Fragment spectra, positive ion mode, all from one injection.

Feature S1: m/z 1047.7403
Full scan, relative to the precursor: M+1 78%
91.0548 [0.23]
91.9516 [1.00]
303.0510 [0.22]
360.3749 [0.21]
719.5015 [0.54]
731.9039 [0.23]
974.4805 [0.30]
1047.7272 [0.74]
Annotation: Unknown. Eluted at 18.7 min. Collision energy 27.5.

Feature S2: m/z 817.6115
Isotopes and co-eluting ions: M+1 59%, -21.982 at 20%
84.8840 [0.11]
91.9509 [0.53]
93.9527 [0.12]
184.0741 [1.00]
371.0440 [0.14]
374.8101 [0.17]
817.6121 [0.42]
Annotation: No annotation. Eluted at 18.2 min. Collision energy 27.5.

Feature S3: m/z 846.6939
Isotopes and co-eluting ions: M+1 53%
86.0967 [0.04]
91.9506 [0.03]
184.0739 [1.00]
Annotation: C48H97NO8P+; most likely C48H96NO8P as [M+H]+. No structure assigned. Confidence 0.99. Eluted at 18.1 min. Collision energy 27.5.
Annotated peaks: m/z 184.0739 C5H15NO4P+

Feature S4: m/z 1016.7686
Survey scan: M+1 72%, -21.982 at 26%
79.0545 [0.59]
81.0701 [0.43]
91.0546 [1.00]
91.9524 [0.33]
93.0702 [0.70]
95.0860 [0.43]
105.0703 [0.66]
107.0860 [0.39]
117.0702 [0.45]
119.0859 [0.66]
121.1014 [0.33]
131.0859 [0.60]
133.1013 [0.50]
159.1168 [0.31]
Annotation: C67H102NO6+; most likely C67H98O6 as [M+NH4]+. No structure assigned. Confidence 0.97. Eluted at 18.7 min. Collision energy 27.5.
Annotated peaks: m/z 159.1168 C12H15+; m/z 133.1013 C10H13+; m/z 131.0859 C10H11+; m/z 121.1014 C9H13+; m/z 119.0859 C9H11+; m/z 117.0702 C9H9+; m/z 107.0860 C8H11+; m/z 105.0703 C8H9+; m/z 95.0860 C7H11+; m/z 93.0702 C7H9+; m/z 91.0546 C7H7+; m/z 81.0701 C6H9+; m/z 79.0545 C6H7+

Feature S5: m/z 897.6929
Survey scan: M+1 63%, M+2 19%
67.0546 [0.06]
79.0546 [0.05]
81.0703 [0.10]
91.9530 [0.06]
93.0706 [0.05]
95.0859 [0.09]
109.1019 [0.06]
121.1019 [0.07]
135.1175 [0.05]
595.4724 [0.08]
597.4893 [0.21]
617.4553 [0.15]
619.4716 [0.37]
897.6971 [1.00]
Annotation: C57H94NaO6+; most likely C57H94O6 as [M+Na]+. No structure assigned. Likely class: Glycerolipids. Confidence 0.93. Eluted at 18.8 min. Collision energy 27.5.
Annotated peaks: m/z 897.6971 precursor; m/z 135.1175 C10H15+; m/z 121.1019 C9H13+; m/z 109.1019 C8H13+; m/z 95.0859 C7H11+; m/z 93.0706 C7H9+; m/z 81.0703 C6H9+; m/z 79.0546 C6H7+; m/z 67.0546 C5H7+

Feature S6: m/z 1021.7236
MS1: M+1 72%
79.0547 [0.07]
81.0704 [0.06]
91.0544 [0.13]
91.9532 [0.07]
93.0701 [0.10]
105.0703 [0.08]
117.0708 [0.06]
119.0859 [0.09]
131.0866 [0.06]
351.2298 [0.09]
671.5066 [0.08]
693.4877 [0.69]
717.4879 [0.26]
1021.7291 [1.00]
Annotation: Ion formula probably C67H98NaO6+. Eluted at 18.6 min. Collision energy 27.5.
Annotated peaks: m/z 1021.7291 precursor; m/z 351.2298 C22H32NaO2+; m/z 131.0866 C10H11+; m/z 119.0859 C9H11+; m/z 117.0708 C9H9+; m/z 105.0703 C8H9+; m/z 93.0701 C7H9+; m/z 91.0544 C7H7+; m/z 81.0704 C6H9+; m/z 79.0547 C6H7+

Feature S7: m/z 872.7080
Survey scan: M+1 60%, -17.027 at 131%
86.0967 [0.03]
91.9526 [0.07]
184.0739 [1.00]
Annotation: Fragments are those of a phosphatidylcholine. Mass fits PC 42:1, C50H98NO8P, as [M+H]+. Sum composition; the individual chains are not resolved. Eluted at 18.4 min. Collision energy 27.5.
Annotated peaks: m/z 184.0739 C5H15NO4P+

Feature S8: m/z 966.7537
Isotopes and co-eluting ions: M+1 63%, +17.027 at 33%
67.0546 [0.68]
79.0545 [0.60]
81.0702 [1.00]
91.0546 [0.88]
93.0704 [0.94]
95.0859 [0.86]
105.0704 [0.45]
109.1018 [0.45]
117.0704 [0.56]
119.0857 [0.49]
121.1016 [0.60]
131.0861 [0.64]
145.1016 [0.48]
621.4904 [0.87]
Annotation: C63H100NO6+; most likely C63H96O6 as [M+NH4]+. No structure assigned. Confidence 0.98. Eluted at 18.9 min. Collision energy 27.5.
Annotated peaks: m/z 621.4904 C41H65O4+; m/z 145.1016 C11H13+; m/z 131.0861 C10H11+; m/z 121.1016 C9H13+; m/z 119.0857 C9H11+; m/z 117.0704 C9H9+; m/z 109.1018 C8H13+; m/z 105.0704 C8H9+; m/z 95.0859 C7H11+; m/z 93.0704 C7H9+; m/z 91.0546 C7H7+; m/z 81.0702 C6H9+; m/z 79.0545 C6H7+; m/z 67.0546 C5H7+

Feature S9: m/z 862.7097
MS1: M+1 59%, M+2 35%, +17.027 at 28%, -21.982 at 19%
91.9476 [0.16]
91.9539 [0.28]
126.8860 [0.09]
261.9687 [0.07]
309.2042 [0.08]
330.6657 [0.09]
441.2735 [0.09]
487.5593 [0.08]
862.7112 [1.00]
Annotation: Not annotated. Eluted at 18.1 min. Collision energy 27.5.

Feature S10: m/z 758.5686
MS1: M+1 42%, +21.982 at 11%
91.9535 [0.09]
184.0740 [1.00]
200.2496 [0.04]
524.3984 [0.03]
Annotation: C42H81NO8P+; most likely C42H80NO8P as [M+H]+. No structure assigned. Likely class: Glycerophospholipids. Confidence 0.96. Eluted at 18.1 min. Collision energy 27.5.
Annotated peaks: m/z 184.0740 C5H15NO4P+

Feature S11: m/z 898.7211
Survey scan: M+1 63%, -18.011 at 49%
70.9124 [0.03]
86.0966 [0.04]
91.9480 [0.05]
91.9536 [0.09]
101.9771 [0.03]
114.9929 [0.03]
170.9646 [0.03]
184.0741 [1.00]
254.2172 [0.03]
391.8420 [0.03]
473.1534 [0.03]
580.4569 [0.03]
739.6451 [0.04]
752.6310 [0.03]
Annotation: Fragments are those of a phosphatidylcholine. Mass fits PC 44:2, C52H100NO8P, as [M+H]+. Eluted at 18.4 min. Collision energy 27.5.
Annotated peaks: m/z 184.0741 C5H15NO4P+

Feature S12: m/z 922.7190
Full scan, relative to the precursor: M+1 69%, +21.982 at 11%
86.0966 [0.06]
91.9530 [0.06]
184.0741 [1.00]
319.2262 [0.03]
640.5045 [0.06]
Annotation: Lipid PC 46:4 (C54H100NO8P, [M+H]+); chains and positions are not fixed. Confidence 0.97. Eluted at 18.4 min. Collision energy 27.5.
Annotated peaks: m/z 184.0741 C5H15NO4P+; m/z 86.0966 C5H12N+

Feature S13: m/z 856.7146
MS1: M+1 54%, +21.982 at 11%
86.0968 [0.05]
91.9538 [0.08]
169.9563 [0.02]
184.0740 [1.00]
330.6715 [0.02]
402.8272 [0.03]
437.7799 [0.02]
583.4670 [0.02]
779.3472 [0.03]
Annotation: Level 3: PC O-42:2 | C50H98NO7P | [M+H]+. Eluted at 18.2 min. Collision energy 27.5.
Annotated peaks: m/z 184.0740 C5H15NO4P+; m/z 86.0968 C5H12N+

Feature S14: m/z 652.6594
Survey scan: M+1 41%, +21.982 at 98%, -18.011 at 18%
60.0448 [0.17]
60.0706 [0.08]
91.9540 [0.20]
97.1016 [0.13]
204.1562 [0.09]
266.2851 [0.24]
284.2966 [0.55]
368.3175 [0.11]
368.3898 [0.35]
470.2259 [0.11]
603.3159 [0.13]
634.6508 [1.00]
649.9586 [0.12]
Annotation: C42H86NO3+; most likely C42H85NO3 as [M+H]+. No structure assigned. Likely class: Sphingolipids. Confidence 0.97. Eluted at 18.6 min. Collision energy 27.5.
Annotated peaks: m/z 634.6508 C42H84NO2+ loss of H2O; m/z 368.3898 C24H50NO+; m/z 284.2966 C18H38NO+; m/z 266.2851 C18H36N+; m/z 97.1016 C7H13+; m/z 60.0448 C2H6NO+

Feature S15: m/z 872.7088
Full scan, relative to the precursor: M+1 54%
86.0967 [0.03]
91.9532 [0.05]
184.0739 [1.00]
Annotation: phosphatidylcholine; PC 42:1; C50H98NO8P; [M+H]+. Only the total of carbons and double bonds is known. Eluted at 18.0 min. Collision energy 27.5.
Annotated peaks: m/z 184.0739 C5H15NO4P+

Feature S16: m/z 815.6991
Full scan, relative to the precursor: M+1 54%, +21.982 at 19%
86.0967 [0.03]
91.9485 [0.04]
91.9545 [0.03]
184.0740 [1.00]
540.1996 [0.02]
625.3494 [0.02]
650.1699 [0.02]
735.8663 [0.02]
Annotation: sphingomyelin; SM 42:1;O2; C47H95N2O6P; [M+H]+. Only the total of carbons and double bonds is known. Eluted at 18.0 min. Collision energy 27.5.
Annotated peaks: m/z 184.0740 C5H15NO4P+

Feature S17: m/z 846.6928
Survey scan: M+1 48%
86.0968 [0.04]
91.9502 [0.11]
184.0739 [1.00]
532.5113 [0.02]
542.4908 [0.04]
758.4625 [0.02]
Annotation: phosphatidylcholine; PC 40:0; C48H96NO8P; [M+H]+. Eluted at 18.5 min. Collision energy 27.5.
Annotated peaks: m/z 184.0739 C5H15NO4P+; m/z 86.0968 C5H12N+

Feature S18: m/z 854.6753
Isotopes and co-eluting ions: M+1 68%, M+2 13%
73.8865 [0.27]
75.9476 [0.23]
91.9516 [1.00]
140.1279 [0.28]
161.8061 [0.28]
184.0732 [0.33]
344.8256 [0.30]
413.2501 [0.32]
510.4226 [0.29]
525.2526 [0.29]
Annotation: Unknown. Eluted at 18.6 min. Collision energy 27.5.

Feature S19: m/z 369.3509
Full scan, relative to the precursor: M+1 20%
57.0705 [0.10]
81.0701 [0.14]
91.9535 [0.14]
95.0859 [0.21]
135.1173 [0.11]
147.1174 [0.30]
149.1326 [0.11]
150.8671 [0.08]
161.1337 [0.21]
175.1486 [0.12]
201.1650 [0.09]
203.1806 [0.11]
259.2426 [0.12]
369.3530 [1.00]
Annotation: Ion formula probably C27H45+. Likely class: Steroids and steroid derivatives. Confidence 0.85. Eluted at 18.3 min. Collision energy 27.5.
Annotated peaks: m/z 369.3530 precursor; m/z 259.2426 C19H31+ loss of C8H14; m/z 203.1806 C15H23+ loss of C12H22; m/z 201.1650 C15H21+ loss of C12H24; m/z 175.1486 C13H19+ loss of C14H26; m/z 161.1337 C12H17+; m/z 149.1326 C11H17+; m/z 147.1174 C11H15+; m/z 135.1173 C10H15+; m/z 95.0859 C7H11+; m/z 81.0701 C6H9+; m/z 57.0705 C4H9+
Possible structures (probability): 0.07 5beta-cholestane-3alpha,7alpha-diol, CC(C)CCCC(C)C1CCC2C3C(O)CC4CC(O)CCC4(C)C3CCC12C as [M+H-2H2O]+; 0.06 Cholesterol, CC(C)CCCC(C)C1CCC2C3CC=C4CC(O)CCC4(C)C3CCC12C as [M+H-H2O]+; 0.06 CC(C)CCCC(C)C1CCC2C3CCC4CC(O)CC(O)C4(C)C3CCC12C as [M+H-2H2O]+; 0.05 5-beta-cholestan-3-beta,6-beta-diol, CC(C)CCCC(C)C1CCC2C3CC(O)C4CC(O)CCC4(C)C3CCC12C as [M+H-2H2O]+; 0.04 5alpha-Hydroxycholesterol, CC(C)CCCC(C)C1CCC2C3CCC4(O)CC(O)CCC4(C)C3CCC12C as [M+H-2H2O]+; 0.72 other

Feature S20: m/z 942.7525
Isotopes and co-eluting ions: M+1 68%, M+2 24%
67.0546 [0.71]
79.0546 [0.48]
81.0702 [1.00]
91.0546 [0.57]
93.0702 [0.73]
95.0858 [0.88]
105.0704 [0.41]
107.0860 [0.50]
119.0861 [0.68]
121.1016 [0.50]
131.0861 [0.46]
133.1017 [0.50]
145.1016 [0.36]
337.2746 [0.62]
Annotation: C61H100NO6+; most likely C61H96O6 as [M+NH4]+. No structure assigned. Confidence 0.99. Eluted at 18.9 min. Collision energy 27.5.
Annotated peaks: m/z 337.2746 C21H37O3+; m/z 145.1016 C11H13+; m/z 133.1017 C10H13+; m/z 131.0861 C10H11+; m/z 121.1016 C9H13+; m/z 119.0861 C9H11+; m/z 107.0860 C8H11+; m/z 105.0704 C8H9+; m/z 95.0858 C7H11+; m/z 93.0702 C7H9+; m/z 91.0546 C7H7+; m/z 81.0702 C6H9+; m/z 79.0546 C6H7+; m/z 67.0546 C5H7+

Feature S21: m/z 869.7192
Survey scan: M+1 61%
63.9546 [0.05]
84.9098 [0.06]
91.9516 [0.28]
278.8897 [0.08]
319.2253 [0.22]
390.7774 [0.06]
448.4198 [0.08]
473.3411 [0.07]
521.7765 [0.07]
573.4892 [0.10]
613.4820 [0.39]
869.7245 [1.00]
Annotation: Not annotated. Eluted at 18.5 min. Collision energy 27.5.

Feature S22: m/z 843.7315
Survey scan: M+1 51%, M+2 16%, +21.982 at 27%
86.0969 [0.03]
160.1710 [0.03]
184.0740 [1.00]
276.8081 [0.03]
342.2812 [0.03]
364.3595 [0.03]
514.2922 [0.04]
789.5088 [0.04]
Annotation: SM 44:1;O2, C49H99N2O6P, [M+H]+; sphingomyelin by its class-specific fragments. Eluted at 18.0 min. Collision energy 27.5.
Annotated peaks: m/z 184.0740 C5H15NO4P+

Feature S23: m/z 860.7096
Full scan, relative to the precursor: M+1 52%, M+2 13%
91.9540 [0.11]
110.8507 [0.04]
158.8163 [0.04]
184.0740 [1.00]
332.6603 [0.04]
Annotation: Lipid: PC 41:0 (C49H98NO8P, [M+H]+). Eluted at 18.7 min. Collision energy 27.5.
Annotated peaks: m/z 184.0740 C5H15NO4P+

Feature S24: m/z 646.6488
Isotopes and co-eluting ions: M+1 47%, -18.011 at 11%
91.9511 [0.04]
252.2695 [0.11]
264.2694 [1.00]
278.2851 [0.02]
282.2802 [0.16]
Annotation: ceramide; Cer 18:1;O2/25:0; C43H85NO3; [M+H-H2O]+. Double-bond positions are not determined. Eluted at 18.5 min. Collision energy 27.5.
Annotated peaks: m/z 282.2802 C18H36NO+; m/z 264.2694 C18H34N+; m/z 252.2695 C17H34N+

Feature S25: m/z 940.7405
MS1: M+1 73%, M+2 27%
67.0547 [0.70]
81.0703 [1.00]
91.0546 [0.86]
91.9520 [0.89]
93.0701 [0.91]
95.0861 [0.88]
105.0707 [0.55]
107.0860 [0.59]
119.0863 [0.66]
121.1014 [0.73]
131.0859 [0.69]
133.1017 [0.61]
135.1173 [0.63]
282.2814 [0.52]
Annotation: The ion is C61H98NO6+. Confidence 0.92. Eluted at 18.5 min. Collision energy 27.5.
Annotated peaks: m/z 282.2814 C18H36NO+; m/z 135.1173 C10H15+; m/z 133.1017 C10H13+; m/z 131.0859 C10H11+; m/z 121.1014 C9H13+; m/z 119.0863 C9H11+; m/z 107.0860 C8H11+; m/z 105.0707 C8H9+; m/z 95.0861 C7H11+; m/z 93.0701 C7H9+; m/z 91.0546 C7H7+; m/z 81.0703 C6H9+; m/z 67.0547 C5H7+

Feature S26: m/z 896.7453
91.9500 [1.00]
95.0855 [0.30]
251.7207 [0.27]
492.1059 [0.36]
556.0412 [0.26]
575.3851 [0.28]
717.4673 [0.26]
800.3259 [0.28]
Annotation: Unknown. Eluted at 18.9 min. Collision energy 27.5.

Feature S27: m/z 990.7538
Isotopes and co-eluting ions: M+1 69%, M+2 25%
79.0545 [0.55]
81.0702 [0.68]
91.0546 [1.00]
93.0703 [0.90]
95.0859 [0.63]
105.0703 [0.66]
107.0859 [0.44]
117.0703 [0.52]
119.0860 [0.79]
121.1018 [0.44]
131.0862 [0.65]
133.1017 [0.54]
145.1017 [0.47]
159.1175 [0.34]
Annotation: The ion is C65H100NO6+. Confidence 0.99. Eluted at 18.3 min. Collision energy 27.5.
Annotated peaks: m/z 159.1175 C12H15+; m/z 145.1017 C11H13+; m/z 133.1017 C10H13+; m/z 131.0862 C10H11+; m/z 121.1018 C9H13+; m/z 119.0860 C9H11+; m/z 117.0703 C9H9+; m/z 107.0859 C8H11+; m/z 105.0703 C8H9+; m/z 95.0859 C7H11+; m/z 93.0703 C7H9+; m/z 91.0546 C7H7+; m/z 81.0702 C6H9+; m/z 79.0545 C6H7+

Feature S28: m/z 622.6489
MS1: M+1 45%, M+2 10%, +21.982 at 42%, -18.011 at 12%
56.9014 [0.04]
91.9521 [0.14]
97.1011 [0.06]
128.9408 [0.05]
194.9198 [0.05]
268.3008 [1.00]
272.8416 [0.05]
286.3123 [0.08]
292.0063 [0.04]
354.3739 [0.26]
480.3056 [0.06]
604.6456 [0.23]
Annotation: C41H84NO2+; most likely C41H83NO2 as [M+H]+. No structure assigned. Confidence 0.96. Eluted at 18.4 min. Collision energy 27.5.
Annotated peaks: m/z 604.6456 C41H82NO+ loss of H2O; m/z 354.3739 C23H48NO+; m/z 286.3123 C18H40NO+; m/z 268.3008 C18H38N+; m/z 97.1011 C7H13+
Possible structures for C41H83NO2 [M+H]+ (probability): 0.19 CCCCCCCCCCCCCCCCCCCCCCC(=O)NC(C)C(O)CCCCCCCCCCCCCCC (in silico); 0.81 other

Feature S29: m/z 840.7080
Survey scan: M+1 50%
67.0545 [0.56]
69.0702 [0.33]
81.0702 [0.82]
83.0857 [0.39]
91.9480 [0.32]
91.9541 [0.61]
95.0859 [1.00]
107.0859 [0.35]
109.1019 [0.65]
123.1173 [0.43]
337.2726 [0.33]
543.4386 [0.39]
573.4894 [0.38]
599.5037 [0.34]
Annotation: The ion is C53H94NO6+. Confidence 0.91. Eluted at 18.7 min. Collision energy 27.5.
Annotated peaks: m/z 599.5037 C39H67O4+; m/z 573.4894 C37H65O4+; m/z 543.4386 C35H59O4+; m/z 337.2726 C21H37O3+; m/z 123.1173 C9H15+; m/z 109.1019 C8H13+; m/z 107.0859 C8H11+; m/z 95.0859 C7H11+; m/z 83.0857 C6H11+; m/z 81.0702 C6H9+; m/z 69.0702 C5H9+; m/z 67.0545 C5H7+

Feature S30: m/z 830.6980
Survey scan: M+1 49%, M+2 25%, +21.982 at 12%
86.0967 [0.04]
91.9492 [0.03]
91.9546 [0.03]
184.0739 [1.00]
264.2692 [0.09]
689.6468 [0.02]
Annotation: Level 3: PC O-40:1 | C48H96NO7P | [M+H]+. Eluted at 18.1 min. Collision energy 27.5.
Annotated peaks: m/z 264.2692 C18H34N+; m/z 184.0739 C5H15NO4P+

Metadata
Sample origin: Mus musculus
Mass spectrometer: Thermo Q Exactive Orbitrap
Treatment: dimethyl fumarate
Medium: control diet
Material: blood plasma
This injection: sample source: Plasma; chromatography: Reversed phase; Thermo Acclaim C30 (150 x 2.1mm,3um); diet: ctrl
Title: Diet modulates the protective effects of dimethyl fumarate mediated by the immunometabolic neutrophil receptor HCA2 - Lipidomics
